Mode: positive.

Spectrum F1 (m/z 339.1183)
122.070=2
127.038=2 C6H7O3+
204.138=6 C13H18NO+ (loss of C2HNO6)
232.096=2 C13H14NO3+ (loss of C2H5NO4)
275.102=4 C14H15N2O4+ (loss of CH2O2 + H2O)
276.086=3 C14H14NO5+ (loss of CH5NO2)
277.079=3
277.117=8 C14H17N2O4+ (loss of CH2O3)
279.097=4 C13H15N2O5+ (loss of C2H4O2)
293.075=2 C13H13N2O6+ (loss of C2H6O)
293.112=10 C14H17N2O5+ (loss of CH2O2)
294.096=3 C14H16NO6+ (loss of CH3NO)
303.060=4
303.097=7 C15H15N2O5+ (loss of 2 H2O)
303.132=2
307.157=5
311.089=3
321.071=9
321.107=38 C15H17N2O6+ (loss of H2O)
321.143=7
322.089=5
339.117=100 C15H19N2O7+ precursor
Which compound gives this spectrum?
Likely formula C15H18N2O7 ([M+H]+, ion C15H19N2O7+). Estimated probability 0.84. RT = 61 s

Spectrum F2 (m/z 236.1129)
84.044=22 C4H6NO+ (loss of C5H12O5)
103.038=13 C4H7O3+ (loss of C5H11NO3)
116.070=100 C5H10NO2+ (loss of C4H8O4)
118.049=4
126.055=3
130.049=3
141.054=5 C7H9O3+ (loss of C2H9NO3)
144.065=8 C6H10NO3+ (loss of C3H8O3)
152.042=3
162.075=4 C6H12NO4+ (loss of C3H6O2)
164.070=6 C9H10NO2+ (loss of H8O4)
168.908=3
176.091=4
186.076=3
190.086=7
192.065=3
192.100=3
204.086=14 C8H14NO5+ (loss of CH4O)
218.081=9
218.100=16 C9H16NO5+ (loss of H2O)
218.117=10
218.155=4
Annotation?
Likely formula C9H17NO6 ([M+H]+, ion C9H18NO6+). Estimated probability 0.95. RT = 51 s.
Ranked candidates for C9H17NO6 [M+H]+: COC(=O)CCC(N)C(=O)OCC(O)CO (in silico) (14%); something else (86%)

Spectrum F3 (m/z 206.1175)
69.033=1 C4H5O+ (loss of C8H11NO)
74.059=1 C3H8NO+ (loss of C9H8O)
86.096=3 C5H12N+ (loss of C7H4O2)
99.043=1 C5H7O2+ (loss of C7H9N)
118.086=7 C5H12NO2+ (loss of C7H4)
146.059=1 C9H8NO+ (loss of C3H8O)
160.075=1 C10H10NO+ (loss of C2H6O)
174.112=1
188.070=1
188.105=1
206.116=100 C12H16NO2+ precursor
What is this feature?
Tentative composition C12H16NO2+. Estimated probability 0.80. RT = 58 s

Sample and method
Source given for the study: environmental samples
Mass spectrometer: LTQ Orbitrap Elite
Material: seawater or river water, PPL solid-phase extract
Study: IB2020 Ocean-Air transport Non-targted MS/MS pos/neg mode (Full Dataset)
